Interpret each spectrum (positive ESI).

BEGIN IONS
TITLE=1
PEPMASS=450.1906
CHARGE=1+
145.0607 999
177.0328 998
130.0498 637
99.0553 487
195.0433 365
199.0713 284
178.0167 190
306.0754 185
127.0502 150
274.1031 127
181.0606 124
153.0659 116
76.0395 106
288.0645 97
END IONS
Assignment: Ion C18H32N3O8S+, likely [M+H]+ of C18H31N3O8S; structure open. Likely class: Carboxylic acids and derivatives. (p = 0.98). Retention time: 163 s.

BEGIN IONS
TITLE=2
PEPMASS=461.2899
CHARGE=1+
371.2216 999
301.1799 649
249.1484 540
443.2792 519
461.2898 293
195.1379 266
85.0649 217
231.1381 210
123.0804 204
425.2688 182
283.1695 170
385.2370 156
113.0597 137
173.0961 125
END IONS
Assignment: Level 3: related to the [M+H-2H2O]+ ion of Ecdysterone, CC(C)(O)CCC(O)C(C)(O)C1CCC2(O)C3=C(CCC12C)C1(C)CC(O)C(O)CC1C(=O)C3, with +O (+15.9949 Da). Ion formula C27H41O6+. The formula is firmer than the structure. Retention time: 164 s.

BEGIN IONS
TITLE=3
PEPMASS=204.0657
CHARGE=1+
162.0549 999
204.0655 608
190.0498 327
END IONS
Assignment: Ion C11H10NO3+, likely [M+H]+ of C11H9NO3; structure open. Likely class: Quinolines and derivatives. (p = 0.98). Retention time: 164 s.
Possible structures for C11H9NO3 [M+H]+ (probability): methyl 4-oxo-1H-quinoline-2-carboxylate, COC(=O)c1cc(=O)c2ccccc2[nH]1 0.25; other 0.75

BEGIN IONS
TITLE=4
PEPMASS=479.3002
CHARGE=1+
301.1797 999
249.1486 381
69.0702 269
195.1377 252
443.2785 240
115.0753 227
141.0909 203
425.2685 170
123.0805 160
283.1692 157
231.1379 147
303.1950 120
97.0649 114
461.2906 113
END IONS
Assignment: Ion formula C27H43O7+; adduct and structure open. Likely class: Steroids and steroid derivatives. (p = 1.00). Retention time: 166 s.

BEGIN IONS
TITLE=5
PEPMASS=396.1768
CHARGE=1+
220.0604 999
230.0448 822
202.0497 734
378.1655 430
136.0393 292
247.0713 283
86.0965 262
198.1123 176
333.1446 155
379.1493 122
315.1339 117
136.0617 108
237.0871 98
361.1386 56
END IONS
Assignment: Ion C18H26N3O7+, likely [M+H]+ of C18H25N3O7; structure open. Likely class: Carboxylic acids and derivatives. (p = 0.98). Retention time: 167 s.

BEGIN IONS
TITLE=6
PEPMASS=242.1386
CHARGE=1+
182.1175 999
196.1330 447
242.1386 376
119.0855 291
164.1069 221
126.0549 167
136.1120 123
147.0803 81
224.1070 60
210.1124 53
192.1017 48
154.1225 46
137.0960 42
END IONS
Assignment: Ion formula C12H20NO4+; adduct and structure open. Likely class: Carboxylic acids and derivatives. (p = 0.99). Retention time: 167 s.

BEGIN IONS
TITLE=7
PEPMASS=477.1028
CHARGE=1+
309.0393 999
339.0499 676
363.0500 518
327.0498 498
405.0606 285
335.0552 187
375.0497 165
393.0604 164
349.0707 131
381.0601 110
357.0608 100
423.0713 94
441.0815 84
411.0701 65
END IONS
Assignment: Ion C22H21O12+, likely [M+H]+ of C22H20O12; structure open. Likely class: Anthracenes. (p = 0.95). Retention time: 168 s.
Possible structures for C22H20O12 [M+H]+ (probability): Cc1c(C(=O)O)c(O)cc2c1C(=O)c1c(cc(O)c(C3OC(CO)C(O)C(O)C3O)c1O)C2=O 0.30; other 0.70

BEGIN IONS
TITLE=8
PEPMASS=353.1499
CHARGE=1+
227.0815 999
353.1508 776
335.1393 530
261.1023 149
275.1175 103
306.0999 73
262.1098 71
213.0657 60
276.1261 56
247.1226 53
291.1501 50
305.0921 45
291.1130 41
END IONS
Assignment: Ion C20H21N2O4+, likely [M+H]+ of C20H20N2O4; structure open. (p = 0.77). Retention time: 170 s.

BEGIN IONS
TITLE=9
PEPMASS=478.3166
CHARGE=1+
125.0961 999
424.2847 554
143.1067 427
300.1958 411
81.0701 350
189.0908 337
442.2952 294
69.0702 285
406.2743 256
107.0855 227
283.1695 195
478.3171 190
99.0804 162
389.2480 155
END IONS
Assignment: Ion formula C27H44NO6+; adduct and structure open. Likely class: Steroids and steroid derivatives. (p = 0.98). Retention time: 170 s.

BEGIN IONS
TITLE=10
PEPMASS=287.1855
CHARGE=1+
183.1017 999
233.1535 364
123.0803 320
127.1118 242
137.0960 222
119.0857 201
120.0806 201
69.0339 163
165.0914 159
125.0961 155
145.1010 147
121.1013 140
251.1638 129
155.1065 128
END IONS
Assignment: Formula only (level 4): C15H26O5, [M+H]+. Retention time: 172 s.

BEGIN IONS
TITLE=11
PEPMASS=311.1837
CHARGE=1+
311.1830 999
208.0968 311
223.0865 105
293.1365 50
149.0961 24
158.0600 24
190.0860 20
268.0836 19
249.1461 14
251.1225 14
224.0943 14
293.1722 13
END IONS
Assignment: Not annotated. Retention time: 172 s.

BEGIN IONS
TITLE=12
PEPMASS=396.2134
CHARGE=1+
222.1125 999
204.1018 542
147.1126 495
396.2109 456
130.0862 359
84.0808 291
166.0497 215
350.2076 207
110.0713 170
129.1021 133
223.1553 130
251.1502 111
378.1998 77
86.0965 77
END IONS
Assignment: Ion C19H30N3O6+, likely [M+H]+ of C19H29N3O6; structure open. Likely class: Carboxylic acids and derivatives. (p = 0.96). Retention time: 175 s.

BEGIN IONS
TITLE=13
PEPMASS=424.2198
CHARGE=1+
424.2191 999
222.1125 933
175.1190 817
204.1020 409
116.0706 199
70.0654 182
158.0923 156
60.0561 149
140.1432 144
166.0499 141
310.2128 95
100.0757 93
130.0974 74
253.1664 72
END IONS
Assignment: Ion C19H30N5O6+, likely [M+H]+ of C19H29N5O6; structure open. Likely class: Carboxylic acids and derivatives. (p = 0.92). Retention time: 176 s.

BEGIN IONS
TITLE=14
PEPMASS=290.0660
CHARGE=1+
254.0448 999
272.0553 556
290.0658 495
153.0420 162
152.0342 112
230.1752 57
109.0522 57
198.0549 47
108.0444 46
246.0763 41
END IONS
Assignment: Ion C14H12NO6+, likely [M+H]+ of C14H11NO6; structure open. Likely class: Benzene and substituted derivatives. (p = 0.97). Retention time: 178 s.
Possible structures for C14H11NO6 [M+H]+ (probability): 5-(3-carboxy-4-hydroxyanilino)-2-hydroxybenzoic acid, O=C(O)c1cc(Nc2ccc(O)c(C(=O)O)c2)ccc1O 0.39; 3-(5-carboxy-2-hydroxyanilino)-4-hydroxybenzoic acid, O=C(O)c1ccc(O)c(Nc2cc(C(=O)O)ccc2O)c1 0.05; other 0.56

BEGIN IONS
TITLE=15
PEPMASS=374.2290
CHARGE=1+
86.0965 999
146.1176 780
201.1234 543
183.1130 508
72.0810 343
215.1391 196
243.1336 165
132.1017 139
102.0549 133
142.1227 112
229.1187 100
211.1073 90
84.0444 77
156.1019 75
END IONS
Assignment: Ion C17H32N3O6+, likely [M+H]+ of C17H31N3O6; structure open. Likely class: Polypeptides. (p = 0.99). Retention time: 178 s.

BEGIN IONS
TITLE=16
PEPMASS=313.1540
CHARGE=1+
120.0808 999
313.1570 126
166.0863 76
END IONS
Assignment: [M+H]+ of C18H20N2O3: Phe-Phe, NC(Cc1ccccc1)C(=O)NC(Cc1ccccc1)C(=O)O, or an isomer much like it. Likely class: Carboxylic acids and derivatives. (p = 0.92). Retention time: 179 s.
Possible structures for C18H20N2O3 [M+H]+ (probability): Phe-Phe, NC(Cc1ccccc1)C(=O)NC(Cc1ccccc1)C(=O)O 0.92; other 0.08

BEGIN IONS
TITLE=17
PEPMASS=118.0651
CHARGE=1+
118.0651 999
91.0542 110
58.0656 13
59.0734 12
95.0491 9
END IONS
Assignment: Ion formula C8H8N+; adduct and structure open. (p = 1.00). Retention time: 180 s.

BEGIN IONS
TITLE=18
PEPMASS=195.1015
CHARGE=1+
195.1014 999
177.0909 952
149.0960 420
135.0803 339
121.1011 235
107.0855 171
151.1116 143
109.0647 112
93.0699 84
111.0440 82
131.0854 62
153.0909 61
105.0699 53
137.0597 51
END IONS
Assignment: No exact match. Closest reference: Terrecyclic Acid, C=C1C(=O)CC2C3CCC(C(=O)O)C12CC3(C)C ([M+H]+ 249.1485), shifted by -54.0470 (-C4H6). Formula C11H14O3, [M+H]+. The link is tentative. Retention time: 180 s.

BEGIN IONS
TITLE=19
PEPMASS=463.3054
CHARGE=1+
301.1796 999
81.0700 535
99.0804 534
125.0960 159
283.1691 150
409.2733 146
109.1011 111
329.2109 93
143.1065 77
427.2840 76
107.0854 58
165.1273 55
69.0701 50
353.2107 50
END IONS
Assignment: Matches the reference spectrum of Ecdysterone. Formula C27H44O7, ion [M+H-H2O]+, structure CC(C)(O)CCC(O)C(C)(O)C1CCC2(O)C3=CC(=O)C4CC(O)C(O)CC4(C)C3CCC12C. Class: Lipids and lipid-like molecules > Steroids and steroid derivatives. Retention time: 182 s.

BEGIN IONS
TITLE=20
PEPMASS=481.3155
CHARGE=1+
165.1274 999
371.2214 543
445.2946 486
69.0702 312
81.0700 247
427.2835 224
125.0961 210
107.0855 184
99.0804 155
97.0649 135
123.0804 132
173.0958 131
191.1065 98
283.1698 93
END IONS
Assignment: [M+H]+ of Ecdysterone (C27H44O7); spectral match. C12=CC(=O)C3CC(O)C(O)CC3(C)C1CCC1(C)C(C(C)(O)C(O)CCC(C)(C)O)CCC21O The spectrum does not separate it from CC(C)(O)CCC(O)C(C)(O)C1CCC2(O)C3=C(CCC12C)C1(C)CC(O)C(O)CC1C(=O)C3. Class: Lipids and lipid-like molecules / Steroids and steroid derivatives. Retention time: 183 s.

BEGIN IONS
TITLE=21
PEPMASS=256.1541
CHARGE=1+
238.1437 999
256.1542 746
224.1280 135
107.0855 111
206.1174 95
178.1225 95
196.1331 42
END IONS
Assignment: Ion C13H22NO4+, likely [M+H]+ of C13H21NO4; structure open. (p = 0.85). Retention time: 184 s.

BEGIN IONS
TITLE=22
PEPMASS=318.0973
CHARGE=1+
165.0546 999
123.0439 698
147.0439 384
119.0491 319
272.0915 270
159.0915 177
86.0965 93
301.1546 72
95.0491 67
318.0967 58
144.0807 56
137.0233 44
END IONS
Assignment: Ion C16H16NO6+, likely [M+H]+ of C16H15NO6; structure open. Likely class: Carboxylic acids and derivatives. (p = 0.98). Retention time: 187 s.
Possible structures for C16H15NO6 [M+H]+ (probability): O=C(O)c1ccc(O)c(NC(Cc2ccc(O)cc2)C(=O)O)c1 0.30; other 0.70

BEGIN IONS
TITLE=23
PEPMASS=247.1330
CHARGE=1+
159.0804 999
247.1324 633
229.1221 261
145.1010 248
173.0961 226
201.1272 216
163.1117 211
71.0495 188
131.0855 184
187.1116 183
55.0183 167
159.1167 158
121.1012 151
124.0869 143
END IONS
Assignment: Ion formula C15H19O3+; adduct and structure open. (p = 1.00). Retention time: 187 s.

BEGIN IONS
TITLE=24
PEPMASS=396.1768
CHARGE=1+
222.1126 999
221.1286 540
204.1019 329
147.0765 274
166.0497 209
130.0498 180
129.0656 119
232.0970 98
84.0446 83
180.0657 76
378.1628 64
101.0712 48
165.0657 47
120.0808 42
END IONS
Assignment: Ion C18H26N3O7+, likely [M+H]+ of C18H25N3O7; structure open. Likely class: Carboxylic acids and derivatives. (p = 0.98). Retention time: 190 s.

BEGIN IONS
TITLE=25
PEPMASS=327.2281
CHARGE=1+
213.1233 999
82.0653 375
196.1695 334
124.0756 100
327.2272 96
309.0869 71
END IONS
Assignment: Formula only (level 4): ion C17H31N2O4+; adduct uncertain. Retention time: 191 s.

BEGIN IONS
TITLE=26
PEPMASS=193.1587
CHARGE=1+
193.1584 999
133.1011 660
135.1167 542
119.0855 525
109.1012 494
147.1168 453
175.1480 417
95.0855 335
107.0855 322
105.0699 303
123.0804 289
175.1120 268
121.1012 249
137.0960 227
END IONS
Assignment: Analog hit: b-Caryophyllene oxide | C=C1CCC2OC2(C)CCC2C1CC2(C)C | [M+H]+ | delta -28.0313 | -C2H4. Formula C13H20O, [M+H]+. The link is tentative. Retention time: 192 s.

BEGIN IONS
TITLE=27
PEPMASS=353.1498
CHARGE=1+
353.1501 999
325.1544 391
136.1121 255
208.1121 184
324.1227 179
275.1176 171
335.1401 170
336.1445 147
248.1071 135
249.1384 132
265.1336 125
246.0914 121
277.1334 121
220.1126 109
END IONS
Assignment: Tentative composition C20H21N2O4+. (p = 0.70). Retention time: 194 s.

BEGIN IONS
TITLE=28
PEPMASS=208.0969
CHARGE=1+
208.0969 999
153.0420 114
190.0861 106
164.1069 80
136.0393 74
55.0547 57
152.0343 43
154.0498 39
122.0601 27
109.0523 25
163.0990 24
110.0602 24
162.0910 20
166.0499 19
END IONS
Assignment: Ion formula C11H14NO3+; adduct and structure open. (p = 1.00). Retention time: 196 s.

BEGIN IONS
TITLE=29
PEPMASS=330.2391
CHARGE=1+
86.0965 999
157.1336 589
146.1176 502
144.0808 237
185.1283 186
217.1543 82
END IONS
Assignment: Ion C16H32N3O4+, likely [M+H]+ of C16H31N3O4; structure open. Likely class: Polypeptides. (p = 0.97). Retention time: 198 s.

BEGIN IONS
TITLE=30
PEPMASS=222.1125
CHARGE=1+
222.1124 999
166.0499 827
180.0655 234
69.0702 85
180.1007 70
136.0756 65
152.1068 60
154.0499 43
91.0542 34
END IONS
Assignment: Ion formula C12H16NO3+; adduct and structure open. (p = 1.00). Retention time: 198 s.

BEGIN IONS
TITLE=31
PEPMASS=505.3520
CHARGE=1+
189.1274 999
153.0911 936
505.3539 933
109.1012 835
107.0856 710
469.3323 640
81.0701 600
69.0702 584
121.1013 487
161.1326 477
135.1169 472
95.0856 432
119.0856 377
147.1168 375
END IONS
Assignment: Ion C30H49O6+, likely [M+H]+ of C30H48O6; structure open. (p = 0.81). Retention time: 199 s.

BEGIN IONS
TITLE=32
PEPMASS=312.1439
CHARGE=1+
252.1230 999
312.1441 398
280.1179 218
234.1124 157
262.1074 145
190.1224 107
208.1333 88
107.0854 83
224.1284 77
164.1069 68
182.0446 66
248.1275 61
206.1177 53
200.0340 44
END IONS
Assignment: Ion C15H22NO6+, likely [M+H]+ of C15H21NO6; structure open. (p = 0.88). Retention time: 203 s.
Possible structures for C15H21NO6 [M+H]+ (probability): Domoic acid, CC(=CC=CC(C)C(=O)O)C1CNC(C(=O)O)C1CC(=O)O 0.17; COC(=O)CCC(O)=C1C(=O)CC(C)(C)CC1=NCC(=O)O 0.10; other 0.73

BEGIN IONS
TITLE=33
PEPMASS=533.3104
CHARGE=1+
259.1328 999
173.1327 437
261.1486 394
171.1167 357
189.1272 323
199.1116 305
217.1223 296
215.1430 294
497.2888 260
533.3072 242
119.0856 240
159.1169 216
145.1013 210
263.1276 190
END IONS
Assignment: Ion formula C30H45O8+; adduct and structure open. (p = 1.00). Retention time: 212 s.

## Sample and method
Source given for the study: environmental samples
Acquired on: Q Exactive
Preparation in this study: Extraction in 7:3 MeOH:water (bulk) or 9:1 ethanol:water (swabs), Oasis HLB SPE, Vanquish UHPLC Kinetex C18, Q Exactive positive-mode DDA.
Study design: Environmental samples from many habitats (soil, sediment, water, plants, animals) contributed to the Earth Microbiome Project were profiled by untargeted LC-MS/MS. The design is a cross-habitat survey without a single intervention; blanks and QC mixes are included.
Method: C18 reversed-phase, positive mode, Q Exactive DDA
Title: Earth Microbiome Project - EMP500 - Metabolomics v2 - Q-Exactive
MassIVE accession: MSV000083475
